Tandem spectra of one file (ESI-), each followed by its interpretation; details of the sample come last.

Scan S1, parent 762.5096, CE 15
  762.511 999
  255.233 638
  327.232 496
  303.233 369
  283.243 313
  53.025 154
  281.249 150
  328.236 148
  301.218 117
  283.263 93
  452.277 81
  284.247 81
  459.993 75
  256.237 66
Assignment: phosphatidylethanolamine; PE 16:0_22:6; C43H74NO8P; [M-H]-. Chain lengths come from the fragments; sn-positions and double-bond positions are open. It comes off at 6.1 min.
Peaks: 255.233 = C16H31O2- | 281.249 = C18H33O2- | 283.243 = C21H31- | 301.218 = C20H29O2- | 303.233 = C20H31O2- | 327.232 = C22H31O2- | 452.277 = C21H43NO7P- | 762.511 = C43H73NO8P- precursor

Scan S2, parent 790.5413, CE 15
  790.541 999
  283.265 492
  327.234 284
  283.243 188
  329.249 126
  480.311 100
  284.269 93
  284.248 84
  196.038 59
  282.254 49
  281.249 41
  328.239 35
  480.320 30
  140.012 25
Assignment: phosphatidylethanolamine; PE 18:0_22:6; C45H78NO8P; [M-H]-. Chain lengths come from the fragments; sn-positions and double-bond positions are open. It comes off at 6.8 min.
Peaks: 140.012 = C2H7NO4P- | 196.038 = C5H11NO5P- | 281.249 = C18H33O2- | 283.243 = C21H31- | 283.265 = C18H35O2- | 327.234 = C22H31O2- | 329.249 = C22H33O2- | 790.541 = C45H77NO8P- precursor

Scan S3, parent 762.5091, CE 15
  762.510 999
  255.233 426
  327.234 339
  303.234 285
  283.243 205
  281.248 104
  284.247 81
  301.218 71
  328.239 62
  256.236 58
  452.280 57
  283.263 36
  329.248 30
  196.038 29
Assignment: Level 3: PE 16:0_22:6 | C43H74NO8P | [M-H]-. Chain lengths come from the fragments; sn-positions and double-bond positions are open. It comes off at 6.2 min.
Peaks: 196.038 = C5H11NO5P- | 255.233 = C16H31O2- | 281.248 = C18H33O2- | 283.243 = C21H31- | 301.218 = C20H29O2- | 303.234 = C20H31O2- | 327.234 = C22H31O2- | 329.248 = C22H33O2- | 452.280 = C28H38NO4- | 762.510 = C43H73NO8P- precursor

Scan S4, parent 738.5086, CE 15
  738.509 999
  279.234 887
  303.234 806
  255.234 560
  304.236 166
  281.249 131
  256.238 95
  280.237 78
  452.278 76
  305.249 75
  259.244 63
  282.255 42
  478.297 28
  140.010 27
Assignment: PE 36:4, C41H74NO8P, [M-H]-; phosphatidylethanolamine by its class-specific fragments. It comes off at 6.3 min.
Peaks: 259.244 = C19H31- | 279.234 = C18H31O2- | 281.249 = C18H33O2- | 303.234 = C20H31O2- | 305.249 = C20H33O2- | 452.278 = C21H43NO7P- | 738.509 = C41H73NO8P- precursor

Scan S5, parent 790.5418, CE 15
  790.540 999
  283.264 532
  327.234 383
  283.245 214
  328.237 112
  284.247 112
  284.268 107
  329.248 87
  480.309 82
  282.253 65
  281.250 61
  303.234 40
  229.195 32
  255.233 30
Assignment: [M-H]- of PE 18:0_22:6, C45H78NO8P (rule-based lipid annotation). Chain lengths come from the fragments; sn-positions and double-bond positions are open. It comes off at 7.1 min.
Peaks: 255.233 = C16H31O2- | 283.264 = C18H35O2- | 303.234 = C20H31O2- | 327.234 = C22H31O2- | 329.248 = C22H33O2- | 480.309 = C23H47NO7P- | 790.540 = C45H77NO8P- precursor

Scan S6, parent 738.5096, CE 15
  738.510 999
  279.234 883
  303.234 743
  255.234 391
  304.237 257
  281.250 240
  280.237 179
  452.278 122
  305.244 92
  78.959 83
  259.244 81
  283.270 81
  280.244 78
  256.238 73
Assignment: Level 3: PE 36:4 | C41H74NO8P | [M-H]-. Only the total of carbons and double bonds is known. It comes off at 6.1 min.
Peaks: 78.959 = O3P- | 259.244 = C19H31- | 279.234 = C18H31O2- | 281.250 = C18H33O2- | 303.234 = C20H31O2- | 452.278 = C21H43NO7P- | 738.510 = C41H73NO8P- precursor

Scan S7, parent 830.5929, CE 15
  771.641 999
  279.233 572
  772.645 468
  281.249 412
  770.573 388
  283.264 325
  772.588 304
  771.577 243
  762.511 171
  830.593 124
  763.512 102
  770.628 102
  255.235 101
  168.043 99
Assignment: phosphatidylcholine; PC 36:2; C44H84NO8P; [M+HCOO]-. It comes off at 7.3 min.
Peaks: 168.043 = C4H11NO4P- | 279.233 = C18H31O2- | 281.249 = C18H33O2- | 283.264 = C18H35O2- | 770.573 = C43H81NO8P- | 771.577 = C43H82NO8P-• | 772.588 = C43H83NO8P- | 830.593 = C45H85NO10P- precursor

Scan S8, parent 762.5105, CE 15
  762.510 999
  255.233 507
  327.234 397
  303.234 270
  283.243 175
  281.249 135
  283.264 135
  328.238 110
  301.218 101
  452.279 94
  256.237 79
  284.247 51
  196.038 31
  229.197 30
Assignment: Head-group and chain ions give phosphatidylethanolamine: PE 16:0_22:6, C43H74NO8P, [M-H]-. It comes off at 7.1 min.
Peaks: 196.038 = C5H11NO5P- | 229.197 = C17H25- | 255.233 = C16H31O2- | 281.249 = C18H33O2- | 283.243 = C21H31- | 283.264 = C18H35O2- | 301.218 = C20H29O2- | 303.234 = C20H31O2- | 327.234 = C22H31O2- | 762.510 = C43H73NO8P- precursor

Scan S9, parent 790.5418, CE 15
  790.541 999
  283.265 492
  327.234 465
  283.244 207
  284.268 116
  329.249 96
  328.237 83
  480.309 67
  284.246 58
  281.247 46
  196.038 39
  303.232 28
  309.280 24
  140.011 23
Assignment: Level 3: PE 18:0_22:6 | C45H78NO8P | [M-H]-. It comes off at 7.2 min.
Peaks: 140.011 = C2H7NO4P- | 196.038 = C5H11NO5P- | 283.244 = C21H31- | 283.265 = C18H35O2- | 309.280 = C20H37O2- | 327.234 = C22H31O2- | 329.249 = C22H33O2- | 480.309 = C23H47NO7P- | 790.541 = C45H77NO8P- precursor

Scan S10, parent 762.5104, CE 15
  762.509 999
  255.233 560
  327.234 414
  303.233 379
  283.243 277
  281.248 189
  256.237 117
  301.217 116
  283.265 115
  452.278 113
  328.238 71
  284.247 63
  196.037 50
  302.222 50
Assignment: Fragments are those of a phosphatidylethanolamine. Mass fits PE 16:0_22:6, C43H74NO8P, as [M-H]-. It comes off at 7.2 min.
Peaks: 255.233 = C16H31O2- | 281.248 = C18H33O2- | 283.243 = C21H31- | 283.265 = C18H35O2- | 301.217 = C20H29O2- | 303.233 = C20H31O2- | 327.234 = C22H31O2- | 452.278 = C21H43NO7P- | 762.509 = C43H73NO8P- precursor

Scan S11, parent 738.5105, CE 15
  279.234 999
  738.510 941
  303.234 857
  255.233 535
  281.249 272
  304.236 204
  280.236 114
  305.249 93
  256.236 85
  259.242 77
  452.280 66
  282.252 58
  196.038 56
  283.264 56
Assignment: phosphatidylethanolamine; PE 36:4; C41H74NO8P; [M-H]-. Sum composition; the individual chains are not resolved. It comes off at 6.6 min.
Peaks: 196.038 = C5H11NO5P- | 255.233 = C16H31O2- | 279.234 = C18H31O2- | 281.249 = C18H33O2- | 283.264 = C18H35O2- | 303.234 = C20H31O2- | 305.249 = C20H33O2- | 452.280 = C21H43NO7P- | 738.510 = C41H73NO8P- precursor

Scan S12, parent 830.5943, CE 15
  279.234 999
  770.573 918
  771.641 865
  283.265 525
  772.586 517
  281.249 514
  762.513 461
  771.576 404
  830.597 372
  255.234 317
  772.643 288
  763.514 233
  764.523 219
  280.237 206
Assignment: PC 36:2, C44H84NO8P, [M+HCOO]-; phosphatidylcholine by its class-specific fragments. Only the total of carbons and double bonds is known. It comes off at 6.6 min.
Peaks: 279.234 = C18H31O2- | 281.249 = C18H33O2- | 283.265 = C18H35O2- | 764.523 = C43H75NO8P- | 770.573 = C43H81NO8P- | 772.586 = C43H83NO8P- | 830.597 = C45H85NO10P- precursor

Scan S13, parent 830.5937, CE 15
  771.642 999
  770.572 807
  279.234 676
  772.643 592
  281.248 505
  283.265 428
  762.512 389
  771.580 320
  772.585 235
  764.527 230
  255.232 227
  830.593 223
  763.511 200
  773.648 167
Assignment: PC 36:2, C44H84NO8P, [M+HCOO]-; phosphatidylcholine by its class-specific fragments. It comes off at 6.9 min.
Peaks: 255.232 = C16H31O2- | 279.234 = C18H31O2- | 281.248 = C18H33O2- | 283.265 = C18H35O2- | 764.527 = C43H75NO8P- | 770.572 = C43H81NO8P- | 771.580 = C43H82NO8P-• | 772.585 = C43H83NO8P- | 830.593 = C45H85NO10P- precursor

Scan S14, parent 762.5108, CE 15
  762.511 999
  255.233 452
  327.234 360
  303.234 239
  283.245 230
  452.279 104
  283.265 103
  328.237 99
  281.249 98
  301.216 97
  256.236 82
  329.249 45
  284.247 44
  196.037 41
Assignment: Fragments are those of a phosphatidylethanolamine. Mass fits PE 16:0_22:6, C43H74NO8P, as [M-H]-. Double-bond positions are not determined. It comes off at 6.7 min.
Peaks: 255.233 = C16H31O2- | 281.249 = C18H33O2- | 283.265 = C18H35O2- | 301.216 = C20H29O2- | 303.234 = C20H31O2- | 327.234 = C22H31O2- | 329.249 = C22H33O2- | 762.511 = C43H73NO8P- precursor

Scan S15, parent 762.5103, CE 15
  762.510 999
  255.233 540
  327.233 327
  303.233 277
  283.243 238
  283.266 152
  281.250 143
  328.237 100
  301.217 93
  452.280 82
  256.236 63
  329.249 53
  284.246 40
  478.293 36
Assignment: Level 3: PE 16:0_22:6 | C43H74NO8P | [M-H]-. Chain lengths come from the fragments; sn-positions and double-bond positions are open. It comes off at 6.8 min.
Peaks: 255.233 = C16H31O2- | 283.243 = C21H31- | 301.217 = C20H29O2- | 303.233 = C20H31O2- | 327.233 = C22H31O2- | 329.249 = C22H33O2- | 478.293 = C23H45NO7P- | 762.510 = C43H73NO8P- precursor

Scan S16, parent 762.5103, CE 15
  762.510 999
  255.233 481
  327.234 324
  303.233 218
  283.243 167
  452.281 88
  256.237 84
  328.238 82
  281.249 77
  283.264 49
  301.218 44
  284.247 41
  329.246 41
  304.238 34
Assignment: phosphatidylethanolamine; PE 16:0_22:6; C43H74NO8P; [M-H]-. Double-bond positions are not determined. It comes off at 6.4 min.
Peaks: 255.233 = C16H31O2- | 281.249 = C18H33O2- | 283.243 = C21H31- | 283.264 = C18H35O2- | 301.218 = C20H29O2- | 303.233 = C20H31O2- | 327.234 = C22H31O2- | 452.281 = C28H38NO4- | 762.510 = C43H73NO8P- precursor

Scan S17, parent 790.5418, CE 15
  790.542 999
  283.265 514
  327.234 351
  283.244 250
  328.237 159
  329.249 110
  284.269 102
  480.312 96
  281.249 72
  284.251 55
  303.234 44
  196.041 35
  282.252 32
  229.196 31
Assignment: Likely formula C45H78NO8P ([M-H]-, ion C45H77NO8P-). Confidence 0.97. It comes off at 6.7 min.
Peaks: 229.196 = C17H25- | 281.249 = C18H33O2- | 283.244 = C21H31- | 283.265 = C18H35O2- | 303.234 = C20H31O2- | 327.234 = C22H31O2- | 329.249 = C22H33O2- | 480.312 = C30H42NO4- | 790.542 = C45H77NO8P- precursor

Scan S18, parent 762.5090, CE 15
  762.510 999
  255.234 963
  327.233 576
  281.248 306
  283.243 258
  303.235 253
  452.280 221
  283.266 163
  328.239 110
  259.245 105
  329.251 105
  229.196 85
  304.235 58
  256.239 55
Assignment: Likely formula C43H74NO8P ([M-H]-, ion C43H73NO8P-). Confidence 0.96. It comes off at 6.0 min.
Peaks: 229.196 = C17H25- | 255.234 = C16H31O2- | 281.248 = C18H33O2- | 283.243 = C21H31- | 327.233 = C22H31O2- | 762.510 = C43H73NO8P- precursor

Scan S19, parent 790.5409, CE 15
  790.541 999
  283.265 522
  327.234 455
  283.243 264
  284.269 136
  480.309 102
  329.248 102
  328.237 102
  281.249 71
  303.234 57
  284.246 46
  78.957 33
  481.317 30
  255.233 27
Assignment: Likely formula C45H78NO8P ([M-H]-, ion C45H77NO8P-). Confidence 0.97. It comes off at 6.9 min.
Peaks: 255.233 = C16H31O2- | 281.249 = C18H33O2- | 283.243 = C21H31- | 283.265 = C18H35O2- | 303.234 = C20H31O2- | 327.234 = C22H31O2- | 329.248 = C22H33O2- | 480.309 = C23H47NO7P- | 790.541 = C45H77NO8P- precursor

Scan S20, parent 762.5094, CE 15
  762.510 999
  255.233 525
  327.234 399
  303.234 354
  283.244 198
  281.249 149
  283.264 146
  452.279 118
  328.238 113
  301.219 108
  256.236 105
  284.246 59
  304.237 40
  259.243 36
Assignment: phosphatidylethanolamine; PE 16:0_22:6; C43H74NO8P; [M-H]-. It comes off at 6.9 min.
Peaks: 255.233 = C16H31O2- | 259.243 = C19H31- | 281.249 = C18H33O2- | 283.244 = C21H31- | 283.264 = C18H35O2- | 303.234 = C20H31O2- | 327.234 = C22H31O2- | 452.279 = C21H43NO7P- | 762.510 = C43H73NO8P- precursor

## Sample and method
Instrument: Waters SYNAPT G2-S
